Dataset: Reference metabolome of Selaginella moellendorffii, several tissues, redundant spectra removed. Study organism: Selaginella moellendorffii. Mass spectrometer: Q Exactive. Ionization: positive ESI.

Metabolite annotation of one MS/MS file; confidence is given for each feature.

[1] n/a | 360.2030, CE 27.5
m/z 360.2029 intensité 100 = C18H26N5O3+ precursor | m/z 343.1761 intensité 10 = C18H23N4O3+ | m/z 301.1546 intensité 23 = C17H21N2O3+ | m/z 300.1704 intensité 7 = C17H22N3O2+ | m/z 230.0812 intensité 24 = C13H12NO3+
m/z 229.0972 intensité 2 | m/z 188.0707 intensité 86 = C11H10NO2+ | m/z 115.0870 intensité 4 = C5H11N2O+ | m/z 114.1030 intensité 52 = C5H12N3+ | m/z 97.0767 intensité 5 = C5H9N2+
m/z 72.0816 intensité 24 = C4H10N+
ID: C18H26N5O3+; most likely C18H25N5O3 as [M+H]+. No structure assigned. Confidence 0.77.

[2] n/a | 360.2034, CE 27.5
m/z 360.2032 intensité 100 = C18H26N5O3+ precursor | m/z 343.1773 intensité 5 = C18H23N4O3+ | m/z 326.1501 intensité 6 | m/z 301.1547 intensité 18 = C17H21N2O3+ | m/z 300.1711 intensité 3 = C17H22N3O2+
m/z 255.0775 intensité 4 | m/z 230.0813 intensité 70 = C13H12NO3+ | m/z 229.0969 intensité 10 = C13H13N2O2+ | m/z 212.0711 intensité 3 = C13H10NO2+ | m/z 202.0862 intensité 5 = C12H12NO2+
m/z 188.0707 intensité 28 = C11H10NO2+ | m/z 115.0871 intensité 3 = C5H11N2O+ | m/z 114.1030 intensité 27 = C5H12N3+ | m/z 72.0816 intensité 18 = C4H10N+
ID: C18H26N5O3+; most likely C18H25N5O3 as [M+H]+. No structure assigned. Confidence 0.78.

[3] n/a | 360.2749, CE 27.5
m/z 307.2263 intensité 32 = C19H31O3+ | m/z 275.2006 intensité 34 = C18H27O2+ | m/z 203.1280 intensité 30 = C10H19O4+ | m/z 187.1330 intensité 100 = C10H19O3+ | m/z 173.1174 intensité 68 = C9H17O3+
m/z 155.1067 intensité 49 = C9H15O2+ | m/z 125.0965 intensité 38 = C8H13O+ | m/z 109.1017 intensité 100 = C8H13+ | m/z 107.0861 intensité 49 = C8H11+ | m/z 97.1019 intensité 30 = C7H13+
m/z 95.0862 intensité 19 = C7H11+ | m/z 81.0707 intensité 25 = C6H9+ | m/z 69.0708 intensité 19 = C5H9+ | m/z 67.0552 intensité 50 = C5H7+
ID: C19H38NO5+; most likely C19H34O5 as [M+NH4]+. No structure assigned. Likely class: Fatty Acyls. Confidence 0.97.

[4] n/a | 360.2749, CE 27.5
m/z 325.2375 intensité 100 = C19H33O4+ | m/z 307.2274 intensité 12 = C19H31O3+ | m/z 293.2113 intensité 40 = C18H29O3+ | m/z 275.2012 intensité 10 = C18H27O2+ | m/z 195.1380 intensité 10 = C12H19O2+
m/z 193.1229 intensité 11 = C12H17O2+ | m/z 163.1118 intensité 16 = C11H15O+ | m/z 125.0967 intensité 21 = C8H13O+ | m/z 107.0860 intensité 12 = C8H11+ | m/z 97.1017 intensité 18 = C7H13+
m/z 95.0497 intensité 11 = C6H7O+ | m/z 83.0863 intensité 18 = C6H11+ | m/z 81.0706 intensité 10 = C6H9+ | m/z 55.0552 intensité 12 = C4H7+
ID: C19H38NO5+; most likely C19H34O5 as [M+NH4]+. No structure assigned. Confidence 0.96.

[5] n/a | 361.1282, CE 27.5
m/z 343.1547 intensité 5 | m/z 317.1391 intensité 5 = C18H21O5+ | m/z 285.1106 intensité 5 | m/z 207.1016 intensité 5 = C12H15O3+ | m/z 193.0855 intensité 6 = C11H13O3+
m/z 189.0911 intensité 14 = C12H13O2+ | m/z 181.0860 intensité 19 = C10H13O3+ | m/z 167.0704 intensité 71 = C9H11O3+ | m/z 163.0751 intensité 5 = C10H11O2+ | m/z 161.0596 intensité 12 = C10H9O2+
m/z 157.0650 intensité 6 = C11H9O+ | m/z 151.0391 intensité 100 = C8H7O3+ | m/z 121.0648 intensité 4 = C8H9O+ | m/z 107.0496 intensité 7 = C7H7O+
ID: The ion is C19H21O7+. Confidence 0.99.

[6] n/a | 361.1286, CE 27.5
m/z 361.1281 intensité 45 = C19H21O7+ precursor | m/z 343.1176 intensité 90 = C19H19O6+ | m/z 285.0760 intensité 12 = C16H13O5+ | m/z 268.0731 intensité 12 = C16H12O4+• | m/z 240.0780 intensité 12 = C15H12O3+•
m/z 207.0651 intensité 16 = C11H11O4+ | m/z 193.0862 intensité 16 = C11H13O3+ | m/z 181.0496 intensité 100 = C9H9O4+ | m/z 177.0548 intensité 10 = C10H9O3+ | m/z 167.0704 intensité 61 = C9H11O3+
m/z 163.0753 intensité 10 = C10H11O2+ | m/z 163.0390 intensité 27 = C9H7O3+ | m/z 161.0596 intensité 13 = C10H9O2+ | m/z 135.0443 intensité 10 = C8H7O2+
ID: C19H21O7+; most likely C19H20O7 as [M+H]+. No structure assigned. Confidence 0.84.

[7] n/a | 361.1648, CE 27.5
m/z 361.1653 intensité 76 = C20H25O6+ precursor | m/z 343.1546 intensité 25 = C20H23O5+ | m/z 317.1386 intensité 37 = C18H21O5+ | m/z 285.1123 intensité 26 = C17H17O4+ | m/z 189.0911 intensité 79 = C12H13O2+
m/z 181.0860 intensité 100 = C10H13O3+ | m/z 167.0704 intensité 79 = C9H11O3+ | m/z 163.0754 intensité 77 = C10H11O2+ | m/z 161.0599 intensité 45 = C10H9O2+ | m/z 157.0648 intensité 30 = C11H9O+
m/z 137.0599 intensité 62 = C8H9O2+ | m/z 129.0702 intensité 28 = C10H9+ | m/z 121.0651 intensité 24 = C8H9O+ | m/z 107.0497 intensité 33 = C7H7O+
ID: The ion is C20H25O6+. Confidence 1.00.

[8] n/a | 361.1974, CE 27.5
m/z 361.1971 intensité 100 = C16H29N2O7+ precursor | m/z 315.1917 intensité 26 = C15H27N2O5+ | m/z 297.1814 intensité 4 = C15H25N2O4+ | m/z 269.1861 intensité 5 = C14H25N2O3+ | m/z 251.1758 intensité 3
m/z 190.1076 intensité 31 = C8H16NO4+ | m/z 172.0970 intensité 30 = C8H14NO3+ | m/z 144.1021 intensité 71 = C7H14NO2+ | m/z 126.0916 intensité 94 = C7H12NO+ | m/z 109.0654 intensité 3
m/z 98.0970 intensité 21 = C6H12N+ | m/z 83.0862 intensité 15 = C6H11+ | m/z 82.0658 intensité 3 | m/z 81.0707 intensité 13 = C6H9+
ID: Ion formula probably C16H29N2O7+. Confidence 0.81.
Possible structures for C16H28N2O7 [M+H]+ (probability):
  CC(N)C(=O)OC(C(=O)NC(C)C(=O)OC(C(=O)O)C(C)C)C(C)C (0.17)
  not listed (0.83)

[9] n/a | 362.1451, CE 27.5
m/z 362.1420 intensité 10 = C15H24NO9+ precursor | m/z 303.0982 intensité 4 | m/z 183.0653 intensité 35 = C9H11O4+ | m/z 165.0547 intensité 18 = C9H9O3+ | m/z 147.0441 intensité 11 = C9H7O2+
m/z 145.0496 intensité 9 = C6H9O4+ | m/z 137.0598 intensité 83 = C8H9O2+ | m/z 127.0394 intensité 5 = C6H7O3+ | m/z 119.0494 intensité 100 = C8H7O+ | m/z 97.0290 intensité 8 = C5H5O2+
m/z 91.0547 intensité 6 = C7H7+ | m/z 85.0291 intensité 26 = C4H5O2+ | m/z 69.0343 intensité 4 = C4H5O+ | m/z 61.0293 intensité 3 = C2H5O2+
ID: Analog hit: 2-Hydroxy-4-(2-hydroxyethyl)phenyl-beta-D-glucopyranoside | OCCc1ccc(OC2OC(CO)C(O)C(O)C2O)c(O)c1 | [M+NH4]+ | delta +27.9949 | +CO. That gives C15H20O9 ([M+NH4]+). The link is tentative.

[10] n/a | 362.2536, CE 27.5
m/z 362.2534 intensité 100 = C18H36NO6+ precursor | m/z 344.2434 intensité 84 = C18H34NO5+ | m/z 326.2314 intensité 16 | m/z 308.2212 intensité 11 | m/z 208.1329 intensité 7
m/z 137.0599 intensité 11 = C8H9O2+ | m/z 132.0527 intensité 8 | m/z 131.0495 intensité 12 = C9H7O+ | m/z 107.0859 intensité 7 = C8H11+ | m/z 95.0859 intensité 8 = C7H11+
m/z 93.0702 intensité 9 = C7H9+ | m/z 81.0706 intensité 10 = C6H9+ | m/z 69.0706 intensité 8 = C5H9+ | m/z 60.0453 intensité 89 = C2H6NO+
ID: C18H36NO6+; most likely C18H35NO6 as [M+H]+. No structure assigned. Confidence 0.96.

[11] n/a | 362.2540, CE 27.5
m/z 362.2536 intensité 100 = C18H36NO6+ precursor | m/z 344.2433 intensité 74 = C18H34NO5+ | m/z 326.2329 intensité 17 = C18H32NO4+ | m/z 308.2216 intensité 12 = C18H30NO3+ | m/z 137.0960 intensité 5 = C9H13O+
m/z 131.0494 intensité 6 = C9H7O+ | m/z 125.0964 intensité 7 = C8H13O+ | m/z 119.0858 intensité 6 = C9H11+ | m/z 107.0861 intensité 7 = C8H11+ | m/z 95.0862 intensité 5 = C7H11+
m/z 93.0705 intensité 6 = C7H9+ | m/z 81.0707 intensité 10 = C6H9+ | m/z 69.0707 intensité 8 = C5H9+ | m/z 60.0454 intensité 85 = C2H6NO+
ID: C18H36NO6+; most likely C18H35NO6 as [M+H]+. No structure assigned. Confidence 0.97.

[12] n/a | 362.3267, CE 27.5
m/z 362.3264 intensité 100 = C20H44NO4+ precursor | m/z 344.3159 intensité 2 = C20H42NO3+ | m/z 314.3053 intensité 15 = C19H40NO2+ | m/z 270.2791 intensité 45 = C17H36NO+ | m/z 166.1071 intensité 4 = C6H16NO4+
m/z 162.1125 intensité 3 = C7H16NO3+ | m/z 132.1021 intensité 7 = C6H14NO2+ | m/z 104.0712 intensité 5 = C4H10NO2+ | m/z 88.0764 intensité 18 = C4H10NO+ | m/z 86.0607 intensité 6 = C4H8NO+
m/z 74.0607 intensité 4 = C3H8NO+ | m/z 58.0661 intensité 7 = C3H8N+ | m/z 57.0707 intensité 3 = C4H9+ | m/z 56.0503 intensité 3 = C3H6N+
ID: The ion is C20H44NO4+. Likely class: Organonitrogen compounds. Confidence 0.97.

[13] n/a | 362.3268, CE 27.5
m/z 362.3266 intensité 100 = C20H44NO4+ precursor | m/z 344.3169 intensité 3 = C20H42NO3+ | m/z 314.3053 intensité 14 = C19H40NO2+ | m/z 270.2792 intensité 43 = C17H36NO+ | m/z 166.1076 intensité 4 = C6H16NO4+
m/z 162.1132 intensité 2 | m/z 132.1021 intensité 5 = C6H14NO2+ | m/z 104.0711 intensité 4 = C4H10NO2+ | m/z 88.0763 intensité 17 = C4H10NO+ | m/z 86.0608 intensité 5 = C4H8NO+
m/z 74.0607 intensité 4 = C3H8NO+ | m/z 58.0662 intensité 7 = C3H8N+ | m/z 57.0708 intensité 1 | m/z 56.0503 intensité 3 = C3H6N+
ID: The ion is C20H44NO4+. Likely class: Organonitrogen compounds. Confidence 0.97.
Possible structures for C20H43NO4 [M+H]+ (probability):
  3-[2,3-dihydroxypropyl(tetradecyl)amino]propane-1,2-diol, CCCCCCCCCCCCCCN(CC(O)CO)CC(O)CO (0.23)
  not listed (0.77)

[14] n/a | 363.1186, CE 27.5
m/z 363.1187 intensité 100 = C17H19N2O7+ precursor | m/z 345.1081 intensité 23 = C17H17N2O6+ | m/z 328.0814 intensité 15 = C17H14NO6+ | m/z 327.0979 intensité 10 = C17H15N2O5+ | m/z 317.1129 intensité 12 = C16H17N2O5+
m/z 300.0866 intensité 15 = C16H14NO5+ | m/z 299.1028 intensité 42 = C16H15N2O4+ | m/z 281.0921 intensité 4 = C16H13N2O3+ | m/z 271.1080 intensité 10 = C15H15N2O3+ | m/z 255.1138 intensité 4 = C15H15N2O2+
m/z 255.0757 intensité 4 | m/z 254.0811 intensité 5 = C15H12NO3+ | m/z 253.0976 intensité 5 = C15H13N2O2+ | m/z 162.0551 intensité 4 = C9H8NO2+
ID: C17H19N2O7+; most likely C17H18N2O7 as [M+H]+. No structure assigned. Likely class: Carboxylic acids and derivatives. Confidence 0.84.

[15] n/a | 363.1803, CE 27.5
m/z 234.1120 intensité 2 | m/z 221.1173 intensité 14 = C13H17O3+ | m/z 195.1019 intensité 4 | m/z 177.0911 intensité 100 = C11H13O2+ | m/z 163.0754 intensité 35 = C10H11O2+
m/z 151.0756 intensité 5 = C9H11O2+ | m/z 137.0598 intensité 21 = C8H9O2+ | m/z 131.0493 intensité 13 = C9H7O+ | m/z 103.0546 intensité 2
ID: C20H27O6+; most likely C20H26O6 as [M+H]+. No structure assigned. Confidence 0.99.

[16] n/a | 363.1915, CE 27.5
m/z 363.1915 intensité 75 = C19H27N2O5+ precursor | m/z 346.1649 intensité 6 = C19H24NO5+ | m/z 275.0916 intensité 42 = C15H15O5+ | m/z 257.0807 intensité 20 | m/z 229.0859 intensité 19 = C14H13O3+
m/z 215.0704 intensité 100 = C13H11O3+ | m/z 213.0540 intensité 5 | m/z 173.0236 intensité 13 | m/z 163.0390 intensité 26 = C9H7O3+ | m/z 145.0284 intensité 3
m/z 131.0493 intensité 4 = C9H7O+ | m/z 113.0601 intensité 14 = C6H9O2+ | m/z 95.0497 intensité 47 = C6H7O+ | m/z 67.0552 intensité 6 = C5H7+
ID: C19H27N2O5+; most likely C19H26N2O5 as [M+H]+. No structure assigned. Confidence 0.89.

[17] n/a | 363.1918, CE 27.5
m/z 363.1915 intensité 77 = C19H27N2O5+ precursor | m/z 346.1644 intensité 5 = C19H24NO5+ | m/z 275.0913 intensité 57 = C15H15O5+ | m/z 257.0809 intensité 11 | m/z 215.0704 intensité 100 = C13H11O3+
m/z 215.0354 intensité 3 | m/z 213.0546 intensité 3 | m/z 173.0234 intensité 13 | m/z 163.0391 intensité 45 = C9H7O3+ | m/z 161.0235 intensité 7 = C9H5O3+
m/z 113.0601 intensité 26 = C6H9O2+ | m/z 95.0496 intensité 5 = C6H7O+ | m/z 72.0816 intensité 4 = C4H10N+ | m/z 71.0500 intensité 13 = C4H7O+
ID: C19H27N2O5+; most likely C19H26N2O5 as [M+H]+. No structure assigned. Confidence 0.89.

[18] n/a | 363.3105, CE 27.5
m/z 363.3077 intensité 73 = C20H43O5+ precursor | m/z 271.2830 intensité 10 | m/z 195.1228 intensité 67 = C8H19O5+ | m/z 177.1121 intensité 11 | m/z 151.0969 intensité 4 = C6H15O4+
m/z 133.0860 intensité 35 | m/z 107.0707 intensité 3 = C4H11O3+ | m/z 95.0860 intensité 4 | m/z 89.0603 intensité 100 | m/z 88.0763 intensité 4
m/z 85.1018 intensité 40 = C6H13+ | m/z 71.0863 intensité 67 = C5H11+ | m/z 67.0551 intensité 3 | m/z 57.0708 intensité 93 = C4H9+
ID: [M+H]+, C20H42O5, CCCCCCCCCCCCOCCOCCOCCOCCO, 3,6,9,12-Tetraoxatetracosan-1-ol [level 2] Chain, branch and double-bond positions are not determined.

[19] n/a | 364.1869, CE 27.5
m/z 364.1868 intensité 100 = C18H26N3O5+ precursor | m/z 275.1024 intensité 4 = C14H15N2O4+ | m/z 232.0968 intensité 14 = C13H14NO3+ | m/z 209.0446 intensité 6 = C10H9O5+ | m/z 190.0500 intensité 5 = C10H8NO3+
m/z 175.0392 intensité 7 = C10H7O3+ | m/z 165.0547 intensité 6 = C9H9O3+ | m/z 155.1180 intensité 12 = C8H15N2O+ | m/z 129.1387 intensité 5 = C7H17N2+ | m/z 112.1126 intensité 18 = C7H14N+
m/z 98.0607 intensité 4 = C5H8NO+ | m/z 85.0768 intensité 8 = C4H9N2+ | m/z 84.0815 intensité 5 = C5H10N+ | m/z 72.0816 intensité 27 = C4H10N+
ID: The ion is C18H26N3O5+. Confidence 0.96.

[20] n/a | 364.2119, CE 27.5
m/z 364.2119 intensité 65 = C20H30NO5+ precursor | m/z 305.1383 intensité 100 = C17H21O5+ | m/z 277.1436 intensité 9 = C16H21O4+ | m/z 205.1225 intensité 15 = C13H17O2+ | m/z 191.1070 intensité 11 = C12H15O2+
m/z 173.0963 intensité 4 = C12H13O+ | m/z 163.0754 intensité 4 | m/z 149.0599 intensité 56 = C9H9O2+ | m/z 131.0494 intensité 4 = C9H7O+ | m/z 87.0448 intensité 12 = C4H7O2+
m/z 73.0293 intensité 52 = C3H5O2+
ID: The ion is C20H30NO5+. Confidence 0.98.
